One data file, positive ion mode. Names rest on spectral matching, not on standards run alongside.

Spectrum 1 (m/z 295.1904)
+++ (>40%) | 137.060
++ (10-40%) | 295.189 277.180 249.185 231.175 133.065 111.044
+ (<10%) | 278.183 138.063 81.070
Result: Likely formula C17H26O4 ([M+H]+, ion C17H27O4+). Elutes at 265 s.
Peak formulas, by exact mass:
295.189 C17H27O4+ precursor
277.180 C17H25O3+ (H2O lost)
249.185 C16H25O2+ (CH2O2 lost)
231.175 C16H23O+ (CH2O2 + H2O lost)
137.060 C8H9O2+
133.065 C9H9O+
111.044 C6H7O2+
81.070 C6H9+

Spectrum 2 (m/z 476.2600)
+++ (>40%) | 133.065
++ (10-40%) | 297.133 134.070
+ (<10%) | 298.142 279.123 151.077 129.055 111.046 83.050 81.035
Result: No confident match or formula. Elutes at 278 s.

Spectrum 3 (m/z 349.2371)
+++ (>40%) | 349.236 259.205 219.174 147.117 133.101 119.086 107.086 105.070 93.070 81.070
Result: Ion formula C21H33O4+; adduct and structure open. Elutes at 298 s.
Peak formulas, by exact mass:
349.236 C21H33O4+ precursor
259.205 C18H27O+ (C3H6O3 lost)
219.174 C15H23O+
147.117 C11H15+
133.101 C10H13+
119.086 C9H11+
107.086 C8H11+
105.070 C8H9+
93.070 C7H9+
81.070 C6H9+

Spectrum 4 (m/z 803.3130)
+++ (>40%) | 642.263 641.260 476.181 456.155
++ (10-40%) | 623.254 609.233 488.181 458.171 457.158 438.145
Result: Likely formula C41H46N4O13 ([M+H]+, ion C41H47N4O13+). Class: Tetrapyrroles and derivatives. Elutes at 245 s.
Peak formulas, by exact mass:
623.254 C35H35N4O7+
458.171 C26H24N3O5+
438.145 C26H20N3O4+

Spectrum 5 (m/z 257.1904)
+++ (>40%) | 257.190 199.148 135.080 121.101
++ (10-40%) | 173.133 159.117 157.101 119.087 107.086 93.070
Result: Ion formula C18H25O+; adduct and structure open. Class: Prenol lipids. Elutes at 276 s.
Peak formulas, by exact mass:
257.190 C18H25O+ precursor
199.148 C15H19+ (C3H6O lost)
173.133 C13H17+ (C5H8O lost)
159.117 C12H15+ (C6H10O lost)
157.101 C12H13+
135.080 C9H11O+
121.101 C9H13+
107.086 C8H11+
93.070 C7H9+

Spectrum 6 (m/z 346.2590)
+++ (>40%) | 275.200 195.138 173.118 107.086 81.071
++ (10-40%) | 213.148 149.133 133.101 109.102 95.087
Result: Likely formula C18H32O5 ([M+NH4]+, ion C18H36NO5+). Class: Fatty Acyls. Elutes at 216 s.
Peak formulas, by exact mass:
275.200 C18H27O2+ (H9NO3 lost)
213.148 C12H21O3+
173.118 C9H17O3+
149.133 C11H17+
133.101 C10H13+
109.102 C8H13+
107.086 C8H11+
81.071 C6H9+

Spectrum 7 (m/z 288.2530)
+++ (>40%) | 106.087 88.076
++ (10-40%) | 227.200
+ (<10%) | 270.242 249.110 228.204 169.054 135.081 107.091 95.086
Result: Putatively Lauryl diethanolamide (C16H33NO3, [M+H]+): CCCCCCCCCCCC(=O)N(CCO)CCO Chain isomers are possible. (Lipids and lipid-like molecules > Fatty Acyls). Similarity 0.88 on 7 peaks. Elutes at 293 s.
Peak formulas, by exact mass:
227.200 C14H27O2+ (C2H7NO lost)
106.087 C4H12NO2+
95.086 C7H11+
88.076 C4H10NO+

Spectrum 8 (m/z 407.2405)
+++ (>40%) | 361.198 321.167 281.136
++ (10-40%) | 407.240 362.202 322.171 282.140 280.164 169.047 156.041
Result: Likely formula C21H36O6 ([M+Na]+, ion C21H36NaO6+). This ion alone may not settle the call. Elutes at 300 s.
Peak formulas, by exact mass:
407.240 C21H36NaO6+ precursor
361.198 C19H30NaO5+ (C2H6O lost)
321.167 C16H26NaO5+ (C5H10O lost)
281.136 C13H22NaO5+
169.047 C6H10NaO4+
156.041 C7H8O4+•

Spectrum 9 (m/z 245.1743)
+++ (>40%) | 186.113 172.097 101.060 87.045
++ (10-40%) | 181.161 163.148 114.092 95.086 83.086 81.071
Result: Ion formula C13H25O4+; adduct and structure open. This ion alone may not settle the call. Elutes at 260 s.
Peak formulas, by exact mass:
163.148 C12H19+ (CH6O4 lost)
101.060 C5H9O2+
95.086 C7H11+
87.045 C4H7O2+
83.086 C6H11+

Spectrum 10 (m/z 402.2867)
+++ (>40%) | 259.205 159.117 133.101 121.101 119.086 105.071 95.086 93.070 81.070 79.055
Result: Likely formula C21H36O6 ([M+NH4]+, ion C21H40NO6+). Elutes at 299 s.
Peak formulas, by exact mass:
259.205 C18H27O+
159.117 C12H15+
133.101 C10H13+
121.101 C9H13+
119.086 C9H11+
95.086 C7H11+
93.070 C7H9+
81.070 C6H9+
79.055 C6H7+

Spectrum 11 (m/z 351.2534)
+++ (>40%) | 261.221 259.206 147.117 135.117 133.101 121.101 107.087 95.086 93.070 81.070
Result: Ion formula C21H35O4+; adduct and structure open. Elutes at 288 s.
Peak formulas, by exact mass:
261.221 C18H29O+ (C3H6O3 lost)
259.206 C18H27O+ (C3H8O3 lost)
147.117 C11H15+
135.117 C10H15+
133.101 C10H13+
121.101 C9H13+
95.086 C7H11+
93.070 C7H9+
81.070 C6H9+

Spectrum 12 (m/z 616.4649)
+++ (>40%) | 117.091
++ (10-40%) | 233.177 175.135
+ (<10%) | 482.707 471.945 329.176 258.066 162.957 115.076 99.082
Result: Ion formula C30H66NO11+; adduct and structure open. Class: Organooxygen compounds. Elutes at 272 s.
Peak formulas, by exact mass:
233.177 C15H23NO+•
175.135 C12H17N+•
117.091 C6H13O2+
115.076 C6H11O2+

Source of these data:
Source: Zea mays
Instrument: Q-Exactive
Study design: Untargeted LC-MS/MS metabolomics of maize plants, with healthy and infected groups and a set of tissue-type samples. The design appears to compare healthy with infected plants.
Health: infected
Method: Q-Exactive LC-MS/MS
Data set: 3D-Maize I
